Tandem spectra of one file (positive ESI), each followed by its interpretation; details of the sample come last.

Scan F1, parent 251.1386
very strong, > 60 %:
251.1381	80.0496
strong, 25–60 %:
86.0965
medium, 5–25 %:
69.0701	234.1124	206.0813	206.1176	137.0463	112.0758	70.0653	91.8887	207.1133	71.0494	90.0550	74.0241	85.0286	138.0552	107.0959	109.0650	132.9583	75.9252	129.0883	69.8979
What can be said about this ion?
Ion formula C13H19N2O3+; adduct and structure open. Confidence 0.98. tR 0.9 min.
Ranked candidates: 1-BCP, O=C(c1ccc2c(c1)OCO2)N1CCCCC1 as [M+NH4]+ 0.16; 6-amino-N-(1,3-benzodioxol-5-yl)hexanamide, NCCCCCC(=O)Nc1ccc2c(c1)OCO2 as [M+H]+ 0.13; 2-amino-N-(1,3-benzodioxol-5-yl)-3-methylpentanamide, CCC(C)C(N)C(=O)Nc1ccc2c(c1)OCO2 as [M+H]+ 0.05; something else 0.66
Peak formulas, by exact mass: 69.0701 = C5H9+; 70.0653 = C4H8N+; 71.0494 = C4H7O+; 74.0241 = C2H4NO2+; 80.0496 = C5H6N+; 85.0286 = C4H5O2+; 86.0965 = C5H12N+; 90.0550 = C3H8NO2+; 109.0650 = C7H9O+; 112.0758 = C6H10NO+; 137.0463 = C7H7NO2+•; 138.0552 = C7H8NO2+; 206.0813 = C11H12NO3+; 206.1176 = C12H16NO2+; 207.1133 = C11H15N2O2+; 234.1124 = C13H16NO3+; 251.1381 = precursor

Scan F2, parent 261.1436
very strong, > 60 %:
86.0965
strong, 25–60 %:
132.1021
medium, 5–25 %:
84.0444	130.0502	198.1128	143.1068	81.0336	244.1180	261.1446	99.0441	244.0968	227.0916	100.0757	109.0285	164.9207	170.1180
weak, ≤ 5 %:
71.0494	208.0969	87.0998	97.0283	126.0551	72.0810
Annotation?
[M+H]+ of C11H20N2O5. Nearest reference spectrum gamma-Glutamylleucine, CC(C)CC(N=C(O)CCC(N)C(=O)O)C(=O)O; the fit is partial, so an isomer is as likely. (Organic acids and derivatives > Carboxylic acids and derivatives). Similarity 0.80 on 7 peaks. tR 1.0 min.
Peak formulas, by exact mass: 84.0444 = C4H6NO+; 86.0965 = C5H12N+; 130.0502 = C5H8NO3+; 132.1021 = C6H14NO2+; 170.1180 = C9H16NO2+; 198.1128 = C10H16NO3+; 244.1180 = C11H18NO5+; 261.1446 = precursor

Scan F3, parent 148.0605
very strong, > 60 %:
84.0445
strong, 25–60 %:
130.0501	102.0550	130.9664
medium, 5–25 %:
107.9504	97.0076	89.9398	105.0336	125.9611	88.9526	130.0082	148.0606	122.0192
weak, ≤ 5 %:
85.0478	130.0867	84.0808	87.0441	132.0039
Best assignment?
[M+H]+ of C5H9NO4: glutamic acid, NC(CCC(=O)O)C(=O)O. Likely class: Carboxylic acids and derivatives. Confidence 0.93. tR 1.1 min.
Ranked candidates for C5H9NO4 [M+H]+: glutamic acid, NC(CCC(=O)O)C(=O)O 0.93; something else 0.07
Peak formulas, by exact mass: 84.0445 = C4H6NO+; 87.0441 = C4H7O2+; 102.0550 = C4H8NO2+; 130.0501 = C5H8NO3+; 148.0606 = precursor

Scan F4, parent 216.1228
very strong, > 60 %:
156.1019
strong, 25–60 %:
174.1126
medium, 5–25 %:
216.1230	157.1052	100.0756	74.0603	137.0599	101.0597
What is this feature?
Ion formula C10H18NO4+; adduct and structure open. Confidence 1.00. tR 1.2 min.
Peak formulas, by exact mass: 74.0603 = C3H8NO+; 100.0756 = C5H10NO+; 101.0597 = C5H9O2+; 137.0599 = C8H9O2+; 156.1019 = C8H14NO2+; 174.1126 = C8H16NO3+; 216.1230 = precursor

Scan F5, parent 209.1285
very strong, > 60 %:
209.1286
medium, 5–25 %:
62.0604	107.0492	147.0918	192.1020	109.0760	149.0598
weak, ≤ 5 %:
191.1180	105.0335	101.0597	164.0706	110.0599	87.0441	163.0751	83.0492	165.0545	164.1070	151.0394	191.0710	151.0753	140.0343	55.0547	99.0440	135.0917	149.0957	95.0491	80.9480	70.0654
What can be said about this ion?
Ion formula C11H17N2O2+; adduct and structure open. Confidence 0.95. tR 1.2 min.
Peak formulas, by exact mass: 55.0547 = C4H7+; 62.0604 = C2H8NO+; 70.0654 = C4H8N+; 83.0492 = C5H7O+; 87.0441 = C4H7O2+; 95.0491 = C6H7O+; 99.0440 = C5H7O2+; 101.0597 = C5H9O2+; 105.0335 = C7H5O+; 107.0492 = C7H7O+; 109.0760 = C6H9N2+; 110.0599 = C6H8NO+; 135.0917 = C8H11N2+; 147.0918 = C9H11N2+; 149.0598 = C9H9O2+; 151.0753 = C9H11O2+; 163.0751 = C10H11O2+; 164.0706 = C9H10NO2+; 164.1070 = C10H14NO+; 191.1180 = C11H15N2O+; 192.1020 = C11H14NO2+; 209.1286 = precursor

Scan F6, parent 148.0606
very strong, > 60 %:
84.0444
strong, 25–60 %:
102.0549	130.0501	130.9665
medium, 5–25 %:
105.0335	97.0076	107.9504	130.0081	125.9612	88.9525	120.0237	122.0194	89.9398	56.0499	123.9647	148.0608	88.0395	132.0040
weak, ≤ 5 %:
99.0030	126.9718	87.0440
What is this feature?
[M+H]+ of C5H9NO4: glutamic acid, NC(CCC(=O)O)C(=O)O. Likely class: Carboxylic acids and derivatives. Confidence 0.93. tR 1.3 min.
Ranked candidates for C5H9NO4 [M+H]+: glutamic acid, NC(CCC(=O)O)C(=O)O 0.93; something else 0.07
Peak formulas, by exact mass: 56.0499 = C3H6N+; 84.0444 = C4H6NO+; 87.0440 = C4H7O2+; 88.0395 = C3H6NO2+; 102.0549 = C4H8NO2+; 130.0501 = C5H8NO3+; 148.0608 = precursor

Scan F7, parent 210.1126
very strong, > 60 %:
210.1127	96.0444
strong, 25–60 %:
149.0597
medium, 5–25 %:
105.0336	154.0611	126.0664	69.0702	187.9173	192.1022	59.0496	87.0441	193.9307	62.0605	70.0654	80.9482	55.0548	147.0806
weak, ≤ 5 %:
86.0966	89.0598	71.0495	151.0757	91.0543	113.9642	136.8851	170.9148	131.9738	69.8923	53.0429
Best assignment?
Ion formula C11H16NO3+; adduct and structure open. Confidence 0.96. tR 1.4 min.
Ranked candidates for C11H15NO3 [M+H]+: N,N-bis(2-hydroxyethyl)benzamide, O=C(c1ccccc1)N(CCO)CCO 0.21; something else 0.79
Peak formulas, by exact mass: 55.0548 = C4H7+; 59.0496 = C3H7O+; 62.0605 = C2H8NO+; 69.0702 = C5H9+; 70.0654 = C4H8N+; 71.0495 = C4H7O+; 86.0966 = C5H12N+; 87.0441 = C4H7O2+; 91.0543 = C7H7+; 96.0444 = C5H6NO+; 105.0336 = C7H5O+; 147.0806 = C10H11O+; 149.0597 = C9H9O2+; 151.0757 = C9H11O2+; 192.1022 = C11H14NO2+; 210.1127 = precursor

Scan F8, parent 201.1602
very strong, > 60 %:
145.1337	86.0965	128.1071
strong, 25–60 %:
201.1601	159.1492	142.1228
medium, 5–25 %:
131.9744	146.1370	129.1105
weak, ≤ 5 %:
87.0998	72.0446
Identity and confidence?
[M+H]+ of C10H20N2O2; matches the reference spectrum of CCC(=O)NCCCCCNC(C)=O. tR 1.5 min.
Peak formulas, by exact mass: 72.0446 = C3H6NO+; 86.0965 = C5H12N+; 128.1071 = C7H14NO+; 142.1228 = C8H16NO+; 145.1337 = C7H17N2O+; 159.1492 = C8H19N2O+; 201.1601 = precursor

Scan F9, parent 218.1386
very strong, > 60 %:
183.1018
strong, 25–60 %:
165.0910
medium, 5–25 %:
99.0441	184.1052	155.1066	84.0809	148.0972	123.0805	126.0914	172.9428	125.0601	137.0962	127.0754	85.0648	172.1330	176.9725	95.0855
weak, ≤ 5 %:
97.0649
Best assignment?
Ion formula C10H20NO4+; adduct and structure open. Confidence 1.00. tR 1.5 min.
Peak formulas, by exact mass: 85.0648 = C5H9O+; 95.0855 = C7H11+; 97.0649 = C6H9O+; 99.0441 = C5H7O2+; 123.0805 = C8H11O+; 125.0601 = C7H9O2+; 127.0754 = C7H11O2+; 137.0962 = C9H13O+; 155.1066 = C9H15O2+; 165.0910 = C10H13O2+; 172.1330 = C9H18NO2+; 183.1018 = C10H15O3+

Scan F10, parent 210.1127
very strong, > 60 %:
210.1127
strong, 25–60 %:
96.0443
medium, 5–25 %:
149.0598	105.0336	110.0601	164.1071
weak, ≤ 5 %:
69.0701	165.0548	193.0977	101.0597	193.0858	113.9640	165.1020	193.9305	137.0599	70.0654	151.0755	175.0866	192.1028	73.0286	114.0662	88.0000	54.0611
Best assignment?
Ion formula C11H16NO3+; adduct and structure open. Confidence 0.93. tR 1.5 min.
Peak formulas, by exact mass: 69.0701 = C5H9+; 70.0654 = C4H8N+; 73.0286 = C3H5O2+; 96.0443 = C5H6NO+; 101.0597 = C5H9O2+; 105.0336 = C7H5O+; 110.0601 = C6H8NO+; 137.0599 = C8H9O2+; 149.0598 = C9H9O2+; 151.0755 = C9H11O2+; 164.1071 = C10H14NO+; 165.0548 = C9H9O3+; 192.1028 = C11H14NO2+; 193.0858 = C11H13O3+; 210.1127 = precursor

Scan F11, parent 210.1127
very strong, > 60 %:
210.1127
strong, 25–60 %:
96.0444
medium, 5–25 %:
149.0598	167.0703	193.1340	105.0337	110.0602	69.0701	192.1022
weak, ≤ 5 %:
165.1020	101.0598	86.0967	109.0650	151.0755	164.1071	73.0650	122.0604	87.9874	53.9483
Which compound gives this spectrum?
Ion formula C11H16NO3+; adduct and structure open. Confidence 0.98. tR 1.7 min.
Peak formulas, by exact mass: 69.0701 = C5H9+; 73.0650 = C4H9O+; 86.0967 = C5H12N+; 96.0444 = C5H6NO+; 101.0598 = C5H9O2+; 105.0337 = C7H5O+; 109.0650 = C7H9O+; 110.0602 = C6H8NO+; 122.0604 = C7H8NO+; 149.0598 = C9H9O2+; 151.0755 = C9H11O2+; 164.1071 = C10H14NO+; 167.0703 = C9H11O3+; 192.1022 = C11H14NO2+; 210.1127 = precursor

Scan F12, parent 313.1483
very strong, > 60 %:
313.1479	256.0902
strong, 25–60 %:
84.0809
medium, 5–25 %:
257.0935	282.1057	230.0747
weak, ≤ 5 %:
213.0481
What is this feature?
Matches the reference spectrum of olanzapine. Formula C17H20N4S, ion [M+H]+, structure Cc1cc2c(s1)Nc1ccccc1N=C2N1CCN(C)CC1. Ambiguous: Cc1cc2c(s1)=Nc1ccccc1NC=2N1CCN(C)CC1 fits too. Belongs to Organoheterocyclic compounds / Benzodiazepines. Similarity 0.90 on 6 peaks. tR 1.7 min.
Peak formulas, by exact mass: 84.0809 = C5H10N+; 213.0481 = C12H9N2S+; 230.0747 = C12H12N3S+; 256.0902 = C14H14N3S+; 282.1057 = C16H16N3S+; 313.1479 = precursor

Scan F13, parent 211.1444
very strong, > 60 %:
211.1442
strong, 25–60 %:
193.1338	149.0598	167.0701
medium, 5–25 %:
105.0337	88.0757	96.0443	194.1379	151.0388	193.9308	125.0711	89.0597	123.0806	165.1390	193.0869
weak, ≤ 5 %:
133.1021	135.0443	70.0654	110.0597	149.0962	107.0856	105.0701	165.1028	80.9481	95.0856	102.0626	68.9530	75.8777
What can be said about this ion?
Ion formula C11H19N2O2+; adduct and structure open. Confidence 0.94. tR 1.8 min.
Peak formulas, by exact mass: 70.0654 = C4H8N+; 88.0757 = C4H10NO+; 95.0856 = C7H11+; 96.0443 = C5H6NO+; 105.0337 = C7H5O+; 105.0701 = C8H9+; 107.0856 = C8H11+; 110.0597 = C6H8NO+; 123.0806 = C8H11O+; 125.0711 = C6H9N2O+; 133.1021 = C10H13+; 149.0962 = C10H13O+; 165.1028 = C9H13N2O+; 165.1390 = C10H17N2+; 193.1338 = C11H17N2O+; 211.1442 = precursor

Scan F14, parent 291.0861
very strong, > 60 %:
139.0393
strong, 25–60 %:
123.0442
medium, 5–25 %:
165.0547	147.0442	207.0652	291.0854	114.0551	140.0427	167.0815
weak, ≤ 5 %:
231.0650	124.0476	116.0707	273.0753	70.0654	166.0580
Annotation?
[M+H]+ of epicatechin (C15H14O6); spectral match. Oc1cc(O)c2c(c1)OC(c1ccc(O)c(O)c1)C(O)C2 Ambiguous: 3`,4,4`,5,7-Pentahydroxyflavan (Oc1cc(O)c2c(c1)OC(c1ccc(O)c(O)c1)CC2O) fits too. Belongs to Phenylpropanoids and polyketides > Flavonoids. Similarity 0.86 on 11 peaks. tR 1.8 min.
Peak formulas, by exact mass: 123.0442 = C7H7O2+; 139.0393 = C7H7O3+; 147.0442 = C9H7O2+; 165.0547 = C9H9O3+; 207.0652 = C11H11O4+; 291.0854 = precursor

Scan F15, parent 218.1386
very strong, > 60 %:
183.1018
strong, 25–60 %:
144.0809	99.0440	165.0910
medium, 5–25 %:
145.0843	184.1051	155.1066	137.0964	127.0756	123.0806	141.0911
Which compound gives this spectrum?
Ion C10H20NO4+, likely [M+NH4]+ of C10H16O4; structure open. Confidence 0.95. tR 1.9 min.
Ranked candidates for C10H16O4 [M+NH4]+: 6,9-dioxo-decanoic acid, CC(=O)CCC(=O)CCCCC(=O)O 0.44; something else 0.56
Peak formulas, by exact mass: 99.0440 = C5H7O2+; 123.0806 = C8H11O+; 127.0756 = C7H11O2+; 137.0964 = C9H13O+; 141.0911 = C8H13O2+; 155.1066 = C9H15O2+; 165.0910 = C10H13O2+; 183.1018 = C10H15O3+

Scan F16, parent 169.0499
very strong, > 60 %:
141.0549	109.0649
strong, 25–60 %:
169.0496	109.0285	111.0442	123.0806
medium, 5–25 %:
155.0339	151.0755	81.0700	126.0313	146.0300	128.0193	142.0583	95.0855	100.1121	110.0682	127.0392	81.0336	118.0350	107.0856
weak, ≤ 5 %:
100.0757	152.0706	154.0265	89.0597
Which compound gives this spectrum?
Ion C8H9O4+, likely [M+H]+ of C8H8O4; structure open. Confidence 0.95. tR 1.9 min.
Ranked candidates for C8H8O4 [M+H]+: 2,6-Dimethoxyquinone, COC1=CC(=O)C=C(OC)C1=O 0.25; 2,5-Dimethoxy-1,4-benzoquinone, COC1=CC(=O)C(OC)=CC1=O 0.19; 2,3-Dimethoxy-1,4-benzoquinone, COC1=C(OC)C(=O)C=CC1=O 0.07; 4,5-dimethoxycyclohexa-3,5-diene-1,2-dione, COC1=CC(=O)C(=O)C=C1OC 0.04; 3,5-dimethoxycyclohexa-3,5-diene-1,2-dione, COC1=CC(=O)C(=O)C(OC)=C1 0.03; something else 0.42
Peak formulas, by exact mass: 81.0336 = C5H5O+; 81.0700 = C6H9+; 109.0285 = C6H5O2+; 111.0442 = C6H7O2+; 126.0313 = C6H6O3+•; 127.0392 = C6H7O3+; 141.0549 = C7H9O3+; 155.0339 = C7H7O4+; 169.0496 = precursor

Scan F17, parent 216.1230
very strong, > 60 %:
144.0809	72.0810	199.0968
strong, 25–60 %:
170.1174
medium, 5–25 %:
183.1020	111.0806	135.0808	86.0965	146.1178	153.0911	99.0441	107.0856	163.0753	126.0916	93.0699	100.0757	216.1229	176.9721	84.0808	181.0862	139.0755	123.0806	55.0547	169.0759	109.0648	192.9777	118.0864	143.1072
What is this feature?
Ion C10H18NO4+, likely [M+H]+ of C10H17NO4; structure open. Confidence 0.78. tR 2.0 min.
Ranked candidates for C10H17NO4 [M+H]+: 3-methyl-2-(4-oxopentanoylamino)butanoic acid, CC(=O)CCC(=O)NC(C(=O)O)C(C)C 0.21; something else 0.79
Peak formulas, by exact mass: 55.0547 = C4H7+; 72.0810 = C4H10N+; 84.0808 = C5H10N+; 86.0965 = C5H12N+; 93.0699 = C7H9+; 99.0441 = C5H7O2+; 100.0757 = C5H10NO+; 107.0856 = C8H11+; 109.0648 = C7H9O+; 111.0806 = C7H11O+; 118.0864 = C5H12NO2+; 123.0806 = C8H11O+; 126.0916 = C7H12NO+; 135.0808 = C9H11O+; 139.0755 = C8H11O2+; 143.1072 = C8H15O2+; 144.0809 = C10H10N+; 146.1178 = C7H16NO2+; 153.0911 = C9H13O2+; 163.0753 = C10H11O2+; 170.1174 = C9H16NO2+; 181.0862 = C10H13O3+; 199.0968 = C10H15O4+; 216.1229 = precursor

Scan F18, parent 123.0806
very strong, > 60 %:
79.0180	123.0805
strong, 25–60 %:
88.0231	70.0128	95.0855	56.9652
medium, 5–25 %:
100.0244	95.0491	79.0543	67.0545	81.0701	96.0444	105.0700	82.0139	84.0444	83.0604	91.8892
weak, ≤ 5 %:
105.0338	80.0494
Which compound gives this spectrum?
Ion C8H11O+, likely [M+H]+ of C8H10O; structure open. Confidence 0.96. tR 2.2 min.
Peak formulas, by exact mass: 67.0545 = C5H7+; 79.0180 = C5H3O+; 79.0543 = C6H7+; 81.0701 = C6H9+; 95.0491 = C6H7O+; 95.0855 = C7H11+; 105.0700 = C8H9+; 123.0805 = precursor

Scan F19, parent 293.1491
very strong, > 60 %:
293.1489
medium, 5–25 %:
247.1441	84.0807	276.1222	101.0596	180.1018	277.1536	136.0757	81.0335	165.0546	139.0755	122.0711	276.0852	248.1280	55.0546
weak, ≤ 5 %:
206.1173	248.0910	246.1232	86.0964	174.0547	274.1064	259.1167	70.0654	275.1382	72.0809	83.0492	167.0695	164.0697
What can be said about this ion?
Ion formula C15H21N2O4+; adduct and structure open. Confidence 0.94. tR 2.2 min.
Peak formulas, by exact mass: 55.0546 = C4H7+; 70.0654 = C4H8N+; 72.0809 = C4H10N+; 81.0335 = C5H5O+; 83.0492 = C5H7O+; 84.0807 = C5H10N+; 86.0964 = C5H12N+; 101.0596 = C5H9O2+; 136.0757 = C8H10NO+; 139.0755 = C8H11O2+; 165.0546 = C9H9O3+; 167.0695 = C9H11O3+; 174.0547 = C10H8NO2+; 180.1018 = C10H14NO2+; 206.1173 = C12H16NO2+; 247.1441 = C14H19N2O2+; 248.0910 = C13H14NO4+; 248.1280 = C14H18NO3+; 275.1382 = C15H19N2O3+; 276.1222 = C15H18NO4+; 293.1489 = precursor

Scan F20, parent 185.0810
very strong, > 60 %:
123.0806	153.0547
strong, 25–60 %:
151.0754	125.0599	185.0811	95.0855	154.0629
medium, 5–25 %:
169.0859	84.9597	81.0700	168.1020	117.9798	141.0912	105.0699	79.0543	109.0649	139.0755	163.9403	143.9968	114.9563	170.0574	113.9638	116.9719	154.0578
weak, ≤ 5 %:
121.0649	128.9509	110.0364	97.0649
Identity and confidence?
Ion formula C9H13O4+; adduct and structure open. Possibly formed in the source. Confidence 1.00. tR 2.2 min.
Peak formulas, by exact mass: 79.0543 = C6H7+; 81.0700 = C6H9+; 95.0855 = C7H11+; 97.0649 = C6H9O+; 105.0699 = C8H9+; 109.0649 = C7H9O+; 121.0649 = C8H9O+; 123.0806 = C8H11O+; 125.0599 = C7H9O2+; 139.0755 = C8H11O2+; 141.0912 = C8H13O2+; 153.0547 = C8H9O3+; 154.0629 = C8H10O3+•; 185.0811 = precursor

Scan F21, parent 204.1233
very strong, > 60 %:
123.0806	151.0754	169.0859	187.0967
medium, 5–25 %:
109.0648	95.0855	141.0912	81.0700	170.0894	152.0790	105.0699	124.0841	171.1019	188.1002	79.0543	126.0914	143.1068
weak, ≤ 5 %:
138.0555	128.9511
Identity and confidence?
Ion formula C9H18NO4+; adduct and structure open. Confidence 1.00. tR 2.3 min.
Peak formulas, by exact mass: 79.0543 = C6H7+; 81.0700 = C6H9+; 95.0855 = C7H11+; 105.0699 = C8H9+; 109.0648 = C7H9O+; 123.0806 = C8H11O+; 141.0912 = C8H13O2+; 143.1068 = C8H15O2+; 151.0754 = C9H11O2+; 169.0859 = C9H13O3+; 187.0967 = C9H15O4+

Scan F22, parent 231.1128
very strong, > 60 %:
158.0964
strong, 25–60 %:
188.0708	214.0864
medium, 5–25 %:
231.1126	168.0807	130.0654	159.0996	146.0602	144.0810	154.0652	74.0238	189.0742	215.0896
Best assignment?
C13H14N2O2, seen as [M+H]+. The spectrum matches Tetrahydroharman-3-carboxylic acid, CC1NC(C(=O)O)Cc2c1[nH]c1ccccc21 (MSI level 2). Class: Alkaloids and derivatives > Harmala alkaloids. tR 2.3 min.
Peak formulas, by exact mass: 74.0238 = C2H4NO2+; 130.0654 = C9H8N+ indolylmethyl (quinolinium); 144.0810 = C10H10N+; 146.0602 = C9H8NO+; 154.0652 = C11H8N+; 158.0964 = C11H12N+; 168.0807 = C12H10N+; 188.0708 = C11H10NO2+; 214.0864 = C13H12NO2+; 231.1126 = precursor

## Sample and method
Organism: Homo sapiens
Mass spectrometer: Q Exactive
Study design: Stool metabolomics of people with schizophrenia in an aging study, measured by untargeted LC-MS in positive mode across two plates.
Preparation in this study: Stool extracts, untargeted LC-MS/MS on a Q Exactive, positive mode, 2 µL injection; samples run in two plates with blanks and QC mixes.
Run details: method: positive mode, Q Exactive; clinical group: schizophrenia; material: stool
Project: Schizophrenia and aging study
